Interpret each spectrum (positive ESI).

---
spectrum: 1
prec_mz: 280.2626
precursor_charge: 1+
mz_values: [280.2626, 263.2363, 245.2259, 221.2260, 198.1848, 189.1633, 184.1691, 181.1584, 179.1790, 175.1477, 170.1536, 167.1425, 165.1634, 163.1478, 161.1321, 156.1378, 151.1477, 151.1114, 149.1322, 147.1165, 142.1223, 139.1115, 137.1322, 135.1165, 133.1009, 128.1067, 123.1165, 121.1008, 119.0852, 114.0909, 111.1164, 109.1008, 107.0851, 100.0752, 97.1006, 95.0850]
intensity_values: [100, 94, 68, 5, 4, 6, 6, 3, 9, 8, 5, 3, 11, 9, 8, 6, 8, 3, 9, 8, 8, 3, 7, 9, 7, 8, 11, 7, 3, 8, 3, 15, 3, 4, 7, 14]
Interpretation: The ion is C18H34NO+. Confidence 1.00. Observed at 8.8 min.
Peaks: 95.0850 = C7H11+ (C11H23NO lost) | 97.1006 = C7H13+ (C11H21NO lost) | 100.0752 = C5H10NO+ (C13H24 lost) | 109.1008 = C8H13+ (C10H21NO lost) | 114.0909 = C6H12NO+ (C12H22 lost) | 121.1008 = C9H13+ (C9H21NO lost) | 123.1165 = C9H15+ (C9H19NO lost) | 128.1067 = C7H14NO+ (C11H20 lost) | 133.1009 = C10H13+ (C8H21NO lost) | 135.1165 = C10H15+ (C8H19NO lost) | 137.1322 = C10H17+ (C8H17NO lost) | 142.1223 = C8H16NO+ (C10H18 lost) | 147.1165 = C11H15+ (C7H19NO lost) | 149.1322 = C11H17+ (C7H17NO lost) | 151.1477 = C11H19+ (C7H15NO lost) | 156.1378 = C9H18NO+ (C9H16 lost) | 163.1478 = C12H19+ (C6H15NO lost) | 165.1634 = C12H21+ (C6H13NO lost) | 170.1536 = C10H20NO+ (C8H14 lost) | 179.1790 = C13H23+ (C5H11NO lost) | 184.1691 = C11H22NO+ (C7H12 lost) | 198.1848 = C12H24NO+ (C6H10 lost) | 221.2260 = C16H29+ (C2H5NO lost) | 245.2259 = C18H29+ (H2O + NH3 lost) | 263.2363 = C18H31O+ (NH3 lost) | 280.2626 = precursor

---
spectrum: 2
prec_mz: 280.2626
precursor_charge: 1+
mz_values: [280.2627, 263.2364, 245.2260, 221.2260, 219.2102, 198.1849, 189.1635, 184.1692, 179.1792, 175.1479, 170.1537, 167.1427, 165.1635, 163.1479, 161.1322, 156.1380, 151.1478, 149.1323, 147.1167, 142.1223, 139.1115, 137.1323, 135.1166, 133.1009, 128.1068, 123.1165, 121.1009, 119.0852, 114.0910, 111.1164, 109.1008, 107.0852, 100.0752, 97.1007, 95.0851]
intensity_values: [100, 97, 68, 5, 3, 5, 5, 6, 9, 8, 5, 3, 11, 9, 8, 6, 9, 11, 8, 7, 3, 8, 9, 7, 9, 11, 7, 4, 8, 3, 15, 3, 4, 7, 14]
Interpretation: The ion is C18H34NO+. Confidence 1.00. Observed at 8.4 min.
Peaks: 95.0851 = C7H11+ (C11H23NO lost) | 97.1007 = C7H13+ (C11H21NO lost) | 100.0752 = C5H10NO+ (C13H24 lost) | 109.1008 = C8H13+ (C10H21NO lost) | 114.0910 = C6H12NO+ (C12H22 lost) | 121.1009 = C9H13+ (C9H21NO lost) | 123.1165 = C9H15+ (C9H19NO lost) | 128.1068 = C7H14NO+ (C11H20 lost) | 133.1009 = C10H13+ (C8H21NO lost) | 135.1166 = C10H15+ (C8H19NO lost) | 137.1323 = C10H17+ (C8H17NO lost) | 142.1223 = C8H16NO+ (C10H18 lost) | 147.1167 = C11H15+ (C7H19NO lost) | 149.1323 = C11H17+ (C7H17NO lost) | 151.1478 = C11H19+ (C7H15NO lost) | 156.1380 = C9H18NO+ (C9H16 lost) | 163.1479 = C12H19+ (C6H15NO lost) | 165.1635 = C12H21+ (C6H13NO lost) | 170.1537 = C10H20NO+ (C8H14 lost) | 179.1792 = C13H23+ (C5H11NO lost) | 184.1692 = C11H22NO+ (C7H12 lost) | 198.1849 = C12H24NO+ (C6H10 lost) | 221.2260 = C16H29+ (C2H5NO lost) | 245.2260 = C18H29+ (H2O + NH3 lost) | 263.2364 = C18H31O+ (NH3 lost) | 280.2627 = precursor

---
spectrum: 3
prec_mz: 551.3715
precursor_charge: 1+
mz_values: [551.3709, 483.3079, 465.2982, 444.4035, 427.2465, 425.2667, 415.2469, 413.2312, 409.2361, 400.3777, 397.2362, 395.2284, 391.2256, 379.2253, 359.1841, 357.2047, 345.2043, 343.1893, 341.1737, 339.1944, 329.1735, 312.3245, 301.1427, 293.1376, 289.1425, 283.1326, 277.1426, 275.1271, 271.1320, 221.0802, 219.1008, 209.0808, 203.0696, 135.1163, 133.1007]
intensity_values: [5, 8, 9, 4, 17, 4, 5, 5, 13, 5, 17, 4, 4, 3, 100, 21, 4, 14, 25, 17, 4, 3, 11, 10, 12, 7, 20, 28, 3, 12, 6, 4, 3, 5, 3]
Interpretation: Ion formula probably C35H51O5+. Confidence 0.76. Observed at 8.7 min.
Peaks: 135.1163 = C10H15+ | 209.0808 = C11H13O4+ | 219.1008 = C13H15O3+ | 221.0802 = C12H13O4+ | 275.1271 = C16H19O4+ | 277.1426 = C16H21O4+ | 283.1326 = C18H19O3+ | 289.1425 = C17H21O4+ | 293.1376 = C16H21O5+ | 301.1427 = C18H21O4+ | 339.1944 = C22H27O3+ | 341.1737 = C21H25O4+ | 343.1893 = C21H27O4+ | 345.2043 = C21H29O4+ | 357.2047 = C22H29O4+ (C13H22O lost) | 359.1841 = C21H27O5+ (C14H24 lost) | 397.2362 = C25H33O4+ (C10H18O lost) | 409.2361 = C26H33O4+ (C9H18O lost) | 413.2312 = C25H33O5+ (C10H18 lost) | 415.2469 = C25H35O5+ (C10H16 lost) | 427.2465 = C26H35O5+ (C9H16 lost) | 465.2982 = C30H41O4+ (C5H10O lost) | 483.3079 = C30H43O5+ (C5H8 lost) | 551.3709 = precursor

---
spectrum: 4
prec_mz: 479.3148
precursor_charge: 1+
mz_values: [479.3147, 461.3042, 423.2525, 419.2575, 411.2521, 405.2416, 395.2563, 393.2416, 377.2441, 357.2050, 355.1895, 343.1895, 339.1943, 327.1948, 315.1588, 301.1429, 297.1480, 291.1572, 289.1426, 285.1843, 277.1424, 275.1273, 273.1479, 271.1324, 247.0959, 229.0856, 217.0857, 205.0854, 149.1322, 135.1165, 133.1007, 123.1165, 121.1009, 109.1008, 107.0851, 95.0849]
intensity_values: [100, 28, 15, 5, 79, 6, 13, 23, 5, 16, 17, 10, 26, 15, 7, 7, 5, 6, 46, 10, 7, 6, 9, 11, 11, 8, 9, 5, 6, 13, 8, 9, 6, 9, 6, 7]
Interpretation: The ion is C31H43O4+. Confidence 0.92. Observed at 8.8 min.
Peaks: 95.0849 = C7H11+ | 107.0851 = C8H11+ | 109.1008 = C8H13+ | 121.1009 = C9H13+ | 123.1165 = C9H15+ | 133.1007 = C10H13+ | 135.1165 = C10H15+ | 149.1322 = C11H17+ | 205.0854 = C12H13O3+ | 217.0857 = C13H13O3+ | 229.0856 = C14H13O3+ | 247.0959 = C14H15O4+ | 271.1324 = C17H19O3+ | 273.1479 = C17H21O3+ | 275.1273 = C16H19O4+ | 277.1424 = C16H21O4+ | 285.1843 = C19H25O2+ (C12H18O2 lost) | 289.1426 = C17H21O4+ (C14H22 lost) | 291.1572 = C17H23O4+ (C14H20 lost) | 297.1480 = C19H21O3+ (C12H22O lost) | 301.1429 = C18H21O4+ (C13H22 lost) | 315.1588 = C19H23O4+ (C12H20 lost) | 327.1948 = C21H27O3+ (C10H16O lost) | 339.1943 = C22H27O3+ (C9H16O lost) | 343.1895 = C21H27O4+ (C10H16 lost) | 355.1895 = C22H27O4+ (C9H16 lost) | 357.2050 = C22H29O4+ (C9H14 lost) | 393.2416 = C26H33O3+ (C5H10O lost) | 395.2563 = C26H35O3+ (C5H8O lost) | 405.2416 = C27H33O3+ (C4H10O lost) | 411.2521 = C26H35O4+ (C5H8 lost) | 419.2575 = C28H35O3+ (C3H8O lost) | 423.2525 = C27H35O4+ (C4H8 lost) | 461.3042 = C31H41O3+ (H2O lost) | 479.3147 = precursor

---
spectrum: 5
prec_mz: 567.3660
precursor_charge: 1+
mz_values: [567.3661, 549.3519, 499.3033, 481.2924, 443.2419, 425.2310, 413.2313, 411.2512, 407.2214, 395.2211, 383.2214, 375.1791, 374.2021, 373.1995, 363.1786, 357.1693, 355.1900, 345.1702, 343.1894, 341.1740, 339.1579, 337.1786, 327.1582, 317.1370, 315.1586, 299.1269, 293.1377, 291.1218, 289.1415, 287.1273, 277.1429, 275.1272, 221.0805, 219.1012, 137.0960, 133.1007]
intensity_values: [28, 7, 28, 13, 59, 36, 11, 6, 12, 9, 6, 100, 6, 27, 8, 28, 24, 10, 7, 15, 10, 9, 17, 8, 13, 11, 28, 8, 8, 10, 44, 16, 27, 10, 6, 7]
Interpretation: The ion is C35H51O6+. Confidence 0.96. Observed at 8.0 min.
Peaks: 133.1007 = C10H13+ | 137.0960 = C9H13O+ | 219.1012 = C13H15O3+ | 221.0805 = C12H13O4+ | 275.1272 = C16H19O4+ | 277.1429 = C16H21O4+ | 287.1273 = C17H19O4+ | 289.1415 = C17H21O4+ | 291.1218 = C16H19O5+ | 293.1377 = C16H21O5+ | 299.1269 = C18H19O4+ | 315.1586 = C19H23O4+ | 317.1370 = C18H21O5+ | 327.1582 = C20H23O4+ | 337.1786 = C22H25O3+ | 339.1579 = C21H23O4+ | 341.1740 = C21H25O4+ | 343.1894 = C21H27O4+ | 345.1702 = C20H25O5+ | 355.1900 = C22H27O4+ | 357.1693 = C21H25O5+ | 363.1786 = C20H27O6+ | 373.1995 = C22H29O5+ (C13H22O lost) | 375.1791 = C21H27O6+ (C14H24 lost) | 383.2214 = C24H31O4+ (C11H20O2 lost) | 395.2211 = C25H31O4+ (C10H20O2 lost) | 407.2214 = C26H31O4+ (C9H20O2 lost) | 411.2512 = C26H35O4+ (C9H16O2 lost) | 413.2313 = C25H33O5+ (C10H18O lost) | 425.2310 = C26H33O5+ (C9H18O lost) | 443.2419 = C26H35O6+ (C9H16 lost) | 481.2924 = C30H41O5+ (C5H10O lost) | 499.3033 = C30H43O6+ (C5H8 lost) | 567.3661 = precursor

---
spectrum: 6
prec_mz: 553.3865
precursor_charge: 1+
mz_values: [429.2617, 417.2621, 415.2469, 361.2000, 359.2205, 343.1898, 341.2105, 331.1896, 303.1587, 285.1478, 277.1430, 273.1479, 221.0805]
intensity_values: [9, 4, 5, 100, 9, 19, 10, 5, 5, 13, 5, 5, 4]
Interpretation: C35H53O5+; most likely C35H52O5 as [M+H]+. No structure assigned. Confidence 0.95. Observed at 8.8 min.
Ranked candidates for C35H52O5 [M+H]+: CC(C)=CCCC(C)=CCC12CC3CC(C(C)(C)O)C(CC=C(C)C)(C1=O)C(=O)C(C(=O)C(C)C)(C2=O)C3(C)C 14% | not listed 86%
Peaks: 221.0805 = C12H13O4+ | 273.1479 = C17H21O3+ | 277.1430 = C16H21O4+ | 285.1478 = C18H21O3+ | 303.1587 = C18H23O4+ | 331.1896 = C20H27O4+ | 341.2105 = C22H29O3+ | 343.1898 = C21H27O4+ | 359.2205 = C22H31O4+ (C13H22O lost) | 361.2000 = C21H29O5+ (C14H24 lost) | 415.2469 = C25H35O5+ (C10H18 lost) | 417.2621 = C25H37O5+ (C10H16 lost) | 429.2617 = C26H37O5+ (C9H16 lost)

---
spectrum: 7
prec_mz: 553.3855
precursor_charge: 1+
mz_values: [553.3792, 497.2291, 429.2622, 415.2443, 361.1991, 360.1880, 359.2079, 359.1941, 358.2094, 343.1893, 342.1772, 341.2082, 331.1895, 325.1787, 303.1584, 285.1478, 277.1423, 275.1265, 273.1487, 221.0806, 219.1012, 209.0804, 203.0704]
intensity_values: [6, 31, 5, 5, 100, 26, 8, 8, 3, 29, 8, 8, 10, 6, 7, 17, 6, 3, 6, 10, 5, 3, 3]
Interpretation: C35H53O5+; most likely C35H52O5 as [M+H]+. No structure assigned. Confidence 0.92. Observed at 9.0 min.
Ranked candidates for C35H52O5 [M+H]+: CC(C)=CCCC(C)=CCC12CC3CC(C(C)(C)O)C(CC=C(C)C)(C1=O)C(=O)C(C(=O)C(C)C)(C2=O)C3(C)C 14% | not listed 86%
Peaks: 219.1012 = C13H15O3+ | 221.0806 = C12H13O4+ | 273.1487 = C17H21O3+ | 277.1423 = C16H21O4+ | 285.1478 = C18H21O3+ | 303.1584 = C18H23O4+ | 325.1787 = C21H25O3+ | 331.1895 = C20H27O4+ | 343.1893 = C21H27O4+ | 361.1991 = C21H29O5+ (C14H24 lost) | 429.2622 = C26H37O5+ (C9H16 lost)

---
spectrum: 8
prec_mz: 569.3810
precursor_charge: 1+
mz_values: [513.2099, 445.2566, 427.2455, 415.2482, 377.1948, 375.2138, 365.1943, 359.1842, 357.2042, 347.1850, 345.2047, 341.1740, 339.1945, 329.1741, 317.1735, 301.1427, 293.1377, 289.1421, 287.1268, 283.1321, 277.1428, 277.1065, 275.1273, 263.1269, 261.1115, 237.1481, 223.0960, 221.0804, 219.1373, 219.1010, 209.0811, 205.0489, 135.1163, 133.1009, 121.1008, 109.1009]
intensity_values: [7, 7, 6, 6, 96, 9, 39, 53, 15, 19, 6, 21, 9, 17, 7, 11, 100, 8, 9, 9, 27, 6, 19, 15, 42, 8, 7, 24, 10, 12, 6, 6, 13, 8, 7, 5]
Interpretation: C35H53O6+; most likely C35H52O6 as [M+H]+. No structure assigned. Confidence 0.95. Observed at 8.9 min.
Peaks: 109.1009 = C8H13+ | 121.1008 = C9H13+ | 133.1009 = C10H13+ | 135.1163 = C10H15+ | 205.0489 = C11H9O4+ | 209.0811 = C11H13O4+ | 219.1010 = C13H15O3+ | 219.1373 = C14H19O2+ | 221.0804 = C12H13O4+ | 223.0960 = C12H15O4+ | 237.1481 = C14H21O3+ | 261.1115 = C15H17O4+ | 263.1269 = C15H19O4+ | 275.1273 = C16H19O4+ | 277.1065 = C15H17O5+ | 277.1428 = C16H21O4+ | 283.1321 = C18H19O3+ | 287.1268 = C17H19O4+ | 289.1421 = C17H21O4+ | 293.1377 = C16H21O5+ | 301.1427 = C18H21O4+ | 317.1735 = C19H25O4+ | 329.1741 = C20H25O4+ | 339.1945 = C22H27O3+ | 341.1740 = C21H25O4+ | 345.2047 = C21H29O4+ | 347.1850 = C20H27O5+ | 357.2042 = C22H29O4+ | 359.1842 = C21H27O5+ | 365.1943 = C20H29O6+ | 375.2138 = C22H31O5+ (C13H22O lost) | 377.1948 = C21H29O6+ (C14H24 lost) | 415.2482 = C25H35O5+ (C10H18O lost) | 427.2455 = C26H35O5+ (C9H18O lost) | 445.2566 = C26H37O6+ (C9H16 lost)

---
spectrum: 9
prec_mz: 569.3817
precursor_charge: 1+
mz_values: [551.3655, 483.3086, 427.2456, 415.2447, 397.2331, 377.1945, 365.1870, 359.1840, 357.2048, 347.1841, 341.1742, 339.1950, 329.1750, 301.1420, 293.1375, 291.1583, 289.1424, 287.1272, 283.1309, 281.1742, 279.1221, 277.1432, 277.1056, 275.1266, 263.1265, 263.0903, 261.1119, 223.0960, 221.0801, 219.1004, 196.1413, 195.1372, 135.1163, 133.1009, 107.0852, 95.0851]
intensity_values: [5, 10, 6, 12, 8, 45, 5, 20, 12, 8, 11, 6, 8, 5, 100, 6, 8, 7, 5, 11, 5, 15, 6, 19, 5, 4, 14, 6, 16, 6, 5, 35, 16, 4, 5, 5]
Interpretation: C35H53O6+; most likely C35H52O6 as [M+H]+. No structure assigned. Confidence 0.91. Observed at 8.2 min.
Peaks: 95.0851 = C7H11+ | 107.0852 = C8H11+ | 133.1009 = C10H13+ | 135.1163 = C10H15+ | 195.1372 = C12H19O2+ | 219.1004 = C13H15O3+ | 221.0801 = C12H13O4+ | 223.0960 = C12H15O4+ | 261.1119 = C15H17O4+ | 263.0903 = C14H15O5+ | 263.1265 = C15H19O4+ | 275.1266 = C16H19O4+ | 277.1056 = C15H17O5+ | 277.1432 = C16H21O4+ | 279.1221 = C15H19O5+ | 281.1742 = C16H25O4+ | 283.1309 = C18H19O3+ | 287.1272 = C17H19O4+ | 289.1424 = C17H21O4+ | 291.1583 = C17H23O4+ | 293.1375 = C16H21O5+ | 301.1420 = C18H21O4+ | 329.1750 = C20H25O4+ | 339.1950 = C22H27O3+ | 341.1742 = C21H25O4+ | 347.1841 = C20H27O5+ | 357.2048 = C22H29O4+ | 359.1840 = C21H27O5+ | 377.1945 = C21H29O6+ (C14H24 lost) | 415.2447 = C25H35O5+ (C10H18O lost) | 427.2456 = C26H35O5+ (C9H18O lost) | 483.3086 = C30H43O5+ (C5H10O lost)

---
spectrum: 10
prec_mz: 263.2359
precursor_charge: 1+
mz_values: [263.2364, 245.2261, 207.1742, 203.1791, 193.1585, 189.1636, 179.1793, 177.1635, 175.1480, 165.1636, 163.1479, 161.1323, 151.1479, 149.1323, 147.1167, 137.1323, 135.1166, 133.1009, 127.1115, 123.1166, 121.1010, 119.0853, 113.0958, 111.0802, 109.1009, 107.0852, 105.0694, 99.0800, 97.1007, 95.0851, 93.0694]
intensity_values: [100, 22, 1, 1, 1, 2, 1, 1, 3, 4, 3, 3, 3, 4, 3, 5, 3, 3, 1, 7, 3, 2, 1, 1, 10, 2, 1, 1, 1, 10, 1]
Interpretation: The ion is C18H31O+. Class: Fatty Acyls. Confidence 1.00. Observed at 8.5 min.
Peaks: 93.0694 = C7H9+ (C11H22O lost) | 95.0851 = C7H11+ (C11H20O lost) | 97.1007 = C7H13+ (C11H18O lost) | 99.0800 = C6H11O+ (C12H20 lost) | 105.0694 = C8H9+ (C10H22O lost) | 107.0852 = C8H11+ (C10H20O lost) | 109.1009 = C8H13+ (C10H18O lost) | 111.0802 = C7H11O+ (C11H20 lost) | 113.0958 = C7H13O+ (C11H18 lost) | 119.0853 = C9H11+ (C9H20O lost) | 121.1010 = C9H13+ (C9H18O lost) | 123.1166 = C9H15+ (C9H16O lost) | 127.1115 = C8H15O+ (C10H16 lost) | 133.1009 = C10H13+ (C8H18O lost) | 135.1166 = C10H15+ (C8H16O lost) | 137.1323 = C10H17+ (C8H14O lost) | 147.1167 = C11H15+ (C7H16O lost) | 149.1323 = C11H17+ (C7H14O lost) | 151.1479 = C11H19+ (C7H12O lost) | 161.1323 = C12H17+ (C6H14O lost) | 163.1479 = C12H19+ (C6H12O lost) | 165.1636 = C12H21+ (C6H10O lost) | 175.1480 = C13H19+ (C5H12O lost) | 177.1635 = C13H21+ (C5H10O lost) | 179.1793 = C13H23+ (C5H8O lost) | 189.1636 = C14H21+ (C4H10O lost) | 207.1742 = C14H23O+ (C4H8 lost) | 245.2261 = C18H29+ (H2O lost) | 263.2364 = precursor

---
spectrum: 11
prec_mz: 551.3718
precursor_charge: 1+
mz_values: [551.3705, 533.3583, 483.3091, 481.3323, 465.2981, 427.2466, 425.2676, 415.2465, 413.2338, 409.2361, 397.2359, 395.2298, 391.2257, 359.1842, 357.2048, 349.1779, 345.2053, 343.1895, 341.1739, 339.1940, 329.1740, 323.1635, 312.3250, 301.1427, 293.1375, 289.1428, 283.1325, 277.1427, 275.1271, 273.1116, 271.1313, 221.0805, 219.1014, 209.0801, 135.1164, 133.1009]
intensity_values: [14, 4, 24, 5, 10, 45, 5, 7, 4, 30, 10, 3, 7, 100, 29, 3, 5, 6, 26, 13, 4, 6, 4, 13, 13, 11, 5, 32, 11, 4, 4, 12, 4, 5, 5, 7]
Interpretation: Ion formula probably C35H51O5+. Confidence 0.76. Observed at 8.8 min.
Peaks: 133.1009 = C10H13+ | 135.1164 = C10H15+ | 209.0801 = C11H13O4+ | 221.0805 = C12H13O4+ | 273.1116 = C16H17O4+ | 275.1271 = C16H19O4+ | 277.1427 = C16H21O4+ | 283.1325 = C18H19O3+ | 289.1428 = C17H21O4+ | 293.1375 = C16H21O5+ | 301.1427 = C18H21O4+ | 323.1635 = C21H23O3+ | 339.1940 = C22H27O3+ | 341.1739 = C21H25O4+ | 343.1895 = C21H27O4+ | 345.2053 = C21H29O4+ | 357.2048 = C22H29O4+ (C13H22O lost) | 359.1842 = C21H27O5+ (C14H24 lost) | 391.2257 = C26H31O3+ (C9H20O2 lost) | 397.2359 = C25H33O4+ (C10H18O lost) | 409.2361 = C26H33O4+ (C9H18O lost) | 415.2465 = C25H35O5+ (C10H16 lost) | 425.2676 = C27H37O4+ (C8H14O lost) | 427.2466 = C26H35O5+ (C9H16 lost) | 465.2981 = C30H41O4+ (C5H10O lost) | 483.3091 = C30H43O5+ (C5H8 lost) | 551.3705 = precursor

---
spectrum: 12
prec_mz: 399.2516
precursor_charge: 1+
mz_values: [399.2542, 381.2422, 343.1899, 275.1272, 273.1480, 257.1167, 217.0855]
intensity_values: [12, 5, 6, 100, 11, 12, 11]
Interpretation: The ion is C25H35O4+. Confidence 1.00. Observed at 8.4 min.
Peaks: 217.0855 = C13H13O3+ (C12H22O lost) | 257.1167 = C16H17O3+ (C9H18O lost) | 273.1480 = C17H21O3+ (C8H14O lost) | 275.1272 = C16H19O4+ (C9H16 lost) | 343.1899 = C21H27O4+ (C4H8 lost) | 381.2422 = C25H33O3+ (H2O lost) | 399.2542 = precursor

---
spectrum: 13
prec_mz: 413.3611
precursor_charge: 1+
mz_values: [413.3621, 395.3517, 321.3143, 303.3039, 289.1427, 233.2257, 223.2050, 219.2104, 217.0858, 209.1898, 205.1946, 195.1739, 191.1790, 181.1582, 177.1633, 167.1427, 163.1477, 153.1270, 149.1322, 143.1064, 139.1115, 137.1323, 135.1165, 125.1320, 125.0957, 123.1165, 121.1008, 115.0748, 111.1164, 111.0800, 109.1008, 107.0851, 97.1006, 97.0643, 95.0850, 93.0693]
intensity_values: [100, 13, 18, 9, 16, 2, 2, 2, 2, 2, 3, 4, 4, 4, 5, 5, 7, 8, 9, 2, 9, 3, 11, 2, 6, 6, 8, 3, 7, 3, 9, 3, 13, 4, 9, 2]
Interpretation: Lipid MG 22:1 (C25H48O4, [M+H]+); chains and positions are not fixed. Confidence 0.92. Observed at 8.9 min.
Peaks: 93.0693 = C7H9+ | 95.0850 = C7H11+ | 97.0643 = C6H9O+ | 97.1006 = C7H13+ | 107.0851 = C8H11+ | 109.1008 = C8H13+ | 111.0800 = C7H11O+ | 111.1164 = C8H15+ | 115.0748 = C6H11O2+ | 121.1008 = C9H13+ | 123.1165 = C9H15+ | 125.0957 = C8H13O+ | 125.1320 = C9H17+ | 135.1165 = C10H15+ | 137.1323 = C10H17+ | 139.1115 = C9H15O+ | 143.1064 = C8H15O2+ | 149.1322 = C11H17+ | 153.1270 = C10H17O+ | 163.1477 = C12H19+ | 167.1427 = C11H19O+ | 177.1633 = C13H21+ | 181.1582 = C12H21O+ | 191.1790 = C14H23+ | 195.1739 = C13H23O+ | 205.1946 = C15H25+ | 209.1898 = C14H25O+ | 219.2104 = C16H27+ (C9H22O4 lost) | 223.2050 = C15H27O+ (C10H22O3 lost) | 303.3039 = C22H39+ (C3H10O4 lost) | 321.3143 = C22H41O+ (C3H8O3 lost) | 395.3517 = C25H47O3+ (H2O lost) | 413.3621 = precursor

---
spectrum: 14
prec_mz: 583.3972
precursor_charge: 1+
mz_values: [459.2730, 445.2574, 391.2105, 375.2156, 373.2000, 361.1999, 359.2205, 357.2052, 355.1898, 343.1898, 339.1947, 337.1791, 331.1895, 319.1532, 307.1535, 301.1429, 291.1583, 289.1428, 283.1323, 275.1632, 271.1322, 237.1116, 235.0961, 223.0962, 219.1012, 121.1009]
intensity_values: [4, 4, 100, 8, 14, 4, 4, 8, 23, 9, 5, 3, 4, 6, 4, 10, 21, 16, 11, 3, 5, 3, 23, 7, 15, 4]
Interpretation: C36H55O6+; most likely C36H54O6 as [M+H]+. No structure assigned. Confidence 0.91. Observed at 8.9 min.
Peaks: 121.1009 = C9H13+ | 219.1012 = C13H15O3+ | 223.0962 = C12H15O4+ | 235.0961 = C13H15O4+ | 271.1322 = C17H19O3+ | 283.1323 = C18H19O3+ | 289.1428 = C17H21O4+ | 291.1583 = C17H23O4+ | 301.1429 = C18H21O4+ | 307.1535 = C17H23O5+ | 319.1532 = C18H23O5+ | 331.1895 = C20H27O4+ | 339.1947 = C22H27O3+ | 343.1898 = C21H27O4+ | 355.1898 = C22H27O4+ | 357.2052 = C22H29O4+ | 359.2205 = C22H31O4+ | 361.1999 = C21H29O5+ | 373.2000 = C22H29O5+ | 375.2156 = C22H31O5+ | 391.2105 = C22H31O6+ (C14H24 lost) | 445.2574 = C26H37O6+ (C10H18 lost)

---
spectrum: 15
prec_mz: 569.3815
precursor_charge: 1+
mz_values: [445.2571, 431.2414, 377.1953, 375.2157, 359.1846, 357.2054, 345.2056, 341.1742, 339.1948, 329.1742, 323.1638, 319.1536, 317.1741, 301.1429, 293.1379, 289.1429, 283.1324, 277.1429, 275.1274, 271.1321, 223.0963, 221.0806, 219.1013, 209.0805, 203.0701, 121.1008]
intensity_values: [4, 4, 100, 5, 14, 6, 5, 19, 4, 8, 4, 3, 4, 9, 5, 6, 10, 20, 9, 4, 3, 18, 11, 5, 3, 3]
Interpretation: C35H53O6+; most likely C35H52O6 as [M+H]+. No structure assigned. Confidence 0.97. Observed at 8.3 min.
Peaks: 209.0805 = C11H13O4+ | 219.1013 = C13H15O3+ | 221.0806 = C12H13O4+ | 271.1321 = C17H19O3+ | 275.1274 = C16H19O4+ | 277.1429 = C16H21O4+ | 283.1324 = C18H19O3+ | 289.1429 = C17H21O4+ | 293.1379 = C16H21O5+ | 301.1429 = C18H21O4+ | 323.1638 = C21H23O3+ | 329.1742 = C20H25O4+ | 341.1742 = C21H25O4+ | 345.2056 = C21H29O4+ | 357.2054 = C22H29O4+ | 359.1846 = C21H27O5+ | 375.2157 = C22H31O5+ (C13H22O lost) | 377.1953 = C21H29O6+ (C14H24 lost)

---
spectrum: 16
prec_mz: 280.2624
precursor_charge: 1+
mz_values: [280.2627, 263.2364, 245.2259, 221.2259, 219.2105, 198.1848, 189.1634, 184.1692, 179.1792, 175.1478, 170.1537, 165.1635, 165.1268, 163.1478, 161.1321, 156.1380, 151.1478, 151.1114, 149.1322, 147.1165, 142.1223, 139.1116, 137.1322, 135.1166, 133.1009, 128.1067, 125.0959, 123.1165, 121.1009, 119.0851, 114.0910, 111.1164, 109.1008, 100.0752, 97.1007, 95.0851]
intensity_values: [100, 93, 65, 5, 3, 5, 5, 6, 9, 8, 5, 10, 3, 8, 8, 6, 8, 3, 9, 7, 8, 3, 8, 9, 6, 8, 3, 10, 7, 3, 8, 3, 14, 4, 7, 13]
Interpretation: The ion is C18H34NO+. May be an in-source fragment. Confidence 1.00. Observed at 8.6 min.
Peaks: 95.0851 = C7H11+ (C11H23NO lost) | 97.1007 = C7H13+ (C11H21NO lost) | 100.0752 = C5H10NO+ (C13H24 lost) | 109.1008 = C8H13+ (C10H21NO lost) | 114.0910 = C6H12NO+ (C12H22 lost) | 121.1009 = C9H13+ (C9H21NO lost) | 123.1165 = C9H15+ (C9H19NO lost) | 128.1067 = C7H14NO+ (C11H20 lost) | 133.1009 = C10H13+ (C8H21NO lost) | 135.1166 = C10H15+ (C8H19NO lost) | 137.1322 = C10H17+ (C8H17NO lost) | 142.1223 = C8H16NO+ (C10H18 lost) | 147.1165 = C11H15+ (C7H19NO lost) | 149.1322 = C11H17+ (C7H17NO lost) | 151.1478 = C11H19+ (C7H15NO lost) | 156.1380 = C9H18NO+ (C9H16 lost) | 163.1478 = C12H19+ (C6H15NO lost) | 165.1635 = C12H21+ (C6H13NO lost) | 170.1537 = C10H20NO+ (C8H14 lost) | 179.1792 = C13H23+ (C5H11NO lost) | 184.1692 = C11H22NO+ (C7H12 lost) | 198.1848 = C12H24NO+ (C6H10 lost) | 221.2259 = C16H29+ (C2H5NO lost) | 245.2259 = C18H29+ (H2O + NH3 lost) | 263.2364 = C18H31O+ (NH3 lost) | 280.2627 = precursor

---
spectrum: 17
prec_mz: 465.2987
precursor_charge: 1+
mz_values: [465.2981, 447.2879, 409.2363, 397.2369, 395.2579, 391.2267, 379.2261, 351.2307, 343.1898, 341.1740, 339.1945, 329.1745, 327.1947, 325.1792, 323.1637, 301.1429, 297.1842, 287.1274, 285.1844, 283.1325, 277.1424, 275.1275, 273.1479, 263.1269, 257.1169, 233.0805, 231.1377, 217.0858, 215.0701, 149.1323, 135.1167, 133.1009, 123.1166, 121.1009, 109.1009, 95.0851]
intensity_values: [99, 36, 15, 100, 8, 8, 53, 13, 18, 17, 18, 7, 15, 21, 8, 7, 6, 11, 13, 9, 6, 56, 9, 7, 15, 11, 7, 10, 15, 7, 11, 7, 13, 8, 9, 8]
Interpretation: Ion formula probably C30H41O4+. Confidence 0.78. Observed at 8.4 min.
Peaks: 95.0851 = C7H11+ | 109.1009 = C8H13+ | 121.1009 = C9H13+ | 123.1166 = C9H15+ | 133.1009 = C10H13+ | 135.1167 = C10H15+ | 149.1323 = C11H17+ | 215.0701 = C13H11O3+ | 217.0858 = C13H13O3+ | 231.1377 = C15H19O2+ | 233.0805 = C13H13O4+ | 257.1169 = C16H17O3+ | 263.1269 = C15H19O4+ | 273.1479 = C17H21O3+ (C13H20O lost) | 275.1275 = C16H19O4+ (C14H22 lost) | 277.1424 = C16H21O4+ (C14H20 lost) | 283.1325 = C18H19O3+ (C12H22O lost) | 285.1844 = C19H25O2+ (C11H16O2 lost) | 287.1274 = C17H19O4+ (C13H22 lost) | 297.1842 = C20H25O2+ (C10H16O2 lost) | 301.1429 = C18H21O4+ (C12H20 lost) | 323.1637 = C21H23O3+ (C9H18O lost) | 325.1792 = C21H25O3+ (C9H16O lost) | 327.1947 = C21H27O3+ (C9H14O lost) | 329.1745 = C20H25O4+ (C10H16 lost) | 339.1945 = C22H27O3+ (C8H14O lost) | 341.1740 = C21H25O4+ (C9H16 lost) | 343.1898 = C21H27O4+ (C9H14 lost) | 351.2307 = C24H31O2+ (C6H10O2 lost) | 379.2261 = C25H31O3+ (C5H10O lost) | 391.2267 = C26H31O3+ (C4H10O lost) | 395.2579 = C26H35O3+ (C4H6O lost) | 397.2369 = C25H33O4+ (C5H8 lost) | 409.2363 = C26H33O4+ (C4H8 lost) | 447.2879 = C30H39O3+ (H2O lost) | 465.2981 = precursor

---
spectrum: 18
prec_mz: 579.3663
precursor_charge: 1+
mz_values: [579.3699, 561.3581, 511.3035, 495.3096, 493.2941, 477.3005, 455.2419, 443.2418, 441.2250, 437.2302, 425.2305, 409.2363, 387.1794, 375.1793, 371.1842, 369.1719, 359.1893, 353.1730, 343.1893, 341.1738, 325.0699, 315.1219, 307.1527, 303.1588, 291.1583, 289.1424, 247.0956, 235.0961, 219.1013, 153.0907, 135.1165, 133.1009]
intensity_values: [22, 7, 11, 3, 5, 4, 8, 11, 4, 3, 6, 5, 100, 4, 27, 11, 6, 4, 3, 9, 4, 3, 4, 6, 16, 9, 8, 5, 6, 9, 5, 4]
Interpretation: Ion formula probably C36H51O6+. Confidence 0.88. Observed at 8.4 min.
Peaks: 135.1165 = C10H15+ | 153.0907 = C9H13O2+ | 219.1013 = C13H15O3+ | 235.0961 = C13H15O4+ | 247.0956 = C14H15O4+ | 289.1424 = C17H21O4+ | 291.1583 = C17H23O4+ | 303.1588 = C18H23O4+ | 307.1527 = C17H23O5+ | 341.1738 = C21H25O4+ | 371.1842 = C22H27O5+ | 387.1794 = C22H27O6+ (C14H24 lost) | 409.2363 = C26H33O4+ (C10H18O2 lost) | 425.2305 = C26H33O5+ (C10H18O lost) | 443.2418 = C26H35O6+ (C10H16 lost) | 455.2419 = C27H35O6+ (C9H16 lost) | 493.2941 = C31H41O5+ (C5H10O lost) | 511.3035 = C31H43O6+ (C5H8 lost) | 561.3581 = C36H49O5+ (H2O lost) | 579.3699 = precursor

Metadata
Source given for the study: soil microbial community
MS platform: LTQ Orbitrap Velos Pro
Method: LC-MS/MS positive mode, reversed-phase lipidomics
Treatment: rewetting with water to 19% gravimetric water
Material: arid grassland soil
Time: 90 min after wet-up
Project: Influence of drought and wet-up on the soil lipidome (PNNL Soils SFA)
